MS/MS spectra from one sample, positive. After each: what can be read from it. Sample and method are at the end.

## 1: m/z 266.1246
strong [over 40%]	120.0442 [C7H6NO+] 150.0773 [C6H8N5+]
weak [up to 10%]	55.0547 70.0654 [C4H8N+] 72.0810 84.0808 [C5H10N+] 86.0964 [C5H12N+] 99.0440 101.0596 [C5H9O2+] 116.0705 117.0545 [C5H9O3+] 120.0805 [C8H10N+] 122.0711 129.1020 130.0861 151.0817 165.1019 [C9H13N2O+] 266.1240 [C11H16N5O3+ precursor]
Call: Ion C11H16N5O3+, likely [M+H]+ of C11H15N5O3; structure open. Class: Purine nucleosides. Confidence 0.96. It comes off at 33 s.

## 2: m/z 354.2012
strong [over 40%]	291.1695 [C16H23N2O3+ (CH5NO2 lost)] 354.2022 [C17H28N3O5+ precursor]
medium [10 to 40%]	84.0808 [C5H10N+] 130.0862 309.1799 [C16H25N2O4+ (CH3NO lost)]
weak [up to 10%]	70.0654 [C4H8N+] 72.0810 [C4H10N+] 84.0445 [C4H6NO+] 86.0964 [C5H12N+] 110.0713 [C5H8N3+] 116.0704 [C5H10NO2+] 120.0806 [C8H10N+] 129.1020 [C6H13N2O+] 136.0757 [C8H10NO+] 191.1177 [C11H15N2O+] 225.1228 [C11H17N2O3+] 292.1739 337.1755 [C17H25N2O5+ (NH3 lost)]
Call: Best ion formula, uncertain: C17H28N3O5+. Confidence 0.64. It comes off at 34 s.

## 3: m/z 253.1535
strong [over 40%]	70.0654 [C4H8N+] 84.0809 [C5H10N+] 101.0597 [C5H9O2+] 118.0862 [C5H12NO2+] 137.0596 [C8H9O2+] 206.1173 [C12H16NO2+ (CH5NO lost)] 253.1545 [C13H21N2O3+ precursor]
medium [10 to 40%]	55.0548 [C4H7+] 72.0811 [C4H10N+] 86.0965 [C5H12N+] 107.0491 [C7H7O+] 120.0807 [C8H10N+] 137.0458 [C7H7NO2+•] 153.1021 [C8H13N2O+] 154.0861 [C8H12NO2+ (C5H9NO lost)] 207.1118 [C11H15N2O2+ (C2H6O lost)] 208.0962 [C11H14NO3+ (C2H7N lost)] 235.1438 [C13H19N2O2+ (H2O lost)]
Call: Best ion formula, uncertain: C13H21N2O3+. Confidence 0.59. It comes off at 35 s.

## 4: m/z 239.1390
strong [over 40%]	84.0809 [C5H10N+] 140.0342 [C6H6NO3+ (C6H13N lost)] 154.0498 [C7H8NO3+ (C5H11N lost)] 239.1386 [C12H19N2O3+ precursor]
medium [10 to 40%]	70.0654 [C4H8N+] 72.0810 [C4H10N+] 86.0965 [C5H12N+] 87.0441 [C4H7O2+] 89.0598 95.0491 [C6H7O+] 101.0597 [C5H9O2+] 120.0808 [C8H10N+] 133.0859 140.0704 [C7H10NO2+ (C5H9NO lost)] 192.1018 [C11H14NO2+ (CH5NO lost)] 194.0665 195.1244 [C11H17NO2+•] 222.1087
Call: Best ion formula, uncertain: C12H19N2O3+. Confidence 0.53. It comes off at 36 s.

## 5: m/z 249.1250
strong [over 40%]	72.0811 [C4H10N+] 104.0528 [C4H10NS+]
medium [10 to 40%]	56.0500 [C3H6N+] 61.0110 [C2H5S+] 70.0654 [C4H8N+] 84.0809 [C5H10N+] 86.0965 [C5H12N+] 116.0706 [C5H10NO2+] 150.0583 184.0425 230.0479 232.1544 249.1243 [C10H21N2O3S+ precursor]
weak [up to 10%]	55.0548 [C4H7+] 74.0603 [C3H8NO+] 155.1178 [C8H15N2O+ (C2H6O2S lost)] 201.1231 [C9H17N2O3+ (CH4S lost)] 203.1200 [C9H19N2OS+ (CH2O2 lost)]
Call: Tentative: met-val (C10H20N2O3S, [M+H]+), CSCCC(N)C(=O)NC(C(=O)O)C(C)C, or a close isomer. Class: Carboxylic acids and derivatives. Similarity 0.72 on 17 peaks. It comes off at 37 s.

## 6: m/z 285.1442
strong [over 40%]	70.0654 [C4H8N+] 84.0809 [C5H10N+] 116.0706 [C5H10NO2+]
medium [10 to 40%]	72.0811 [C4H10N+] 86.0965 [C5H12N+] 130.0862 141.1021 [C7H13N2O+] 143.1178 [C7H15N2O+] 167.0701 [C9H11O3+] 169.0972 [C8H13N2O2+] 176.0975 221.1288 [C12H17N2O2+ (CH2O2 + H2O lost)] 239.1388 [C12H19N2O3+ (CH2O2 lost)] 267.1698
weak [up to 10%]	110.0714 128.0704 [C6H10NO2+] 134.0964 [C9H12N+] 171.1126 [C8H15N2O2+]
Call: Ion C13H21N2O5+, likely [M+H]+ of C13H20N2O5; structure open. Class: Carboxylic acids and derivatives. Confidence 0.86. It comes off at 38 s.

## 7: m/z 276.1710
strong [over 40%]	84.0809 [C5H10N+] 259.1439 [C15H19N2O2+ (NH3 lost)] 276.1702 [C15H22N3O2+ precursor]
medium [10 to 40%]	86.0966 [C5H12N+] 91.0542 [C7H7+] 120.0808 [C8H10N+] 129.1022 [C6H13N2O+] 175.0866 [C10H11N2O+] 231.1493 [C14H19N2O+ (CH3NO lost)] 260.1473
weak [up to 10%]	70.0654 [C4H8N+] 72.0811 [C4H10N+] 112.0756 [C6H10NO+] 116.0706 [C5H10NO2+] 130.0651 [C9H8N+] 132.1019 [C6H14NO2+] 186.1274 [C13H16N+ (C2H6N2O2 lost)] 203.0813 [C11H11N2O2+ (C4H11N lost)]
Call: Ion formula C15H22N3O2+; adduct and structure open. Class: Carboxylic acids and derivatives. Confidence 1.00. It comes off at 39 s.
Candidates for C15H21N3O2 [M+H]+, with the chance of each: 0.41 3-(4-aminobutyl)-6-benzylpiperazine-2,5-dione, NCCCCC1NC(=O)C(Cc2ccccc2)NC1=O; 0.59 something else

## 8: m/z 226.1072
strong [over 40%]	226.1073 [C11H16NO4+ precursor]
medium [10 to 40%]	126.0549 [C6H8NO2+]
weak [up to 10%]	55.0547 [C4H7+] 70.0654 [C4H8N+] 82.0653 [C5H8N+] 83.0492 [C5H7O+] 84.0808 [C5H10N+] 100.0757 [C5H10NO+] 101.0597 [C5H9O2+] 116.0705 [C5H10NO2+] 125.0709 127.0388 [C6H7O3+ (C5H9NO lost)] 127.0583 166.0862 [C9H12NO2+ (C2H4O2 lost)] 180.0654 [C9H10NO3+ (C2H6O lost)] 207.1129 208.0965 [C11H14NO3+ (H2O lost)] 209.0947
Call: Ion C11H16NO4+, likely [M+H]+ of C11H15NO4; structure open. Confidence 0.91. It comes off at 40 s.
Candidates for C11H15NO4 [M+H]+, with the chance of each: 0.17 5-(3-hydroxy-2-methyl-4-oxo-1-pyridinyl)pentanoic acid, Cc1c(O)c(=O)ccn1CCCCC(=O)O; 0.06 Cc1cc(O)cc(=O)n1CCCCC(=O)O (in silico); 0.77 something else

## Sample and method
Organism or sample type: Mus musculus
MS platform: Q Exactive
Strain: C57BL/6N
Material: feces
Method: C18 UHPLC, Q Exactive, positive mode
Title: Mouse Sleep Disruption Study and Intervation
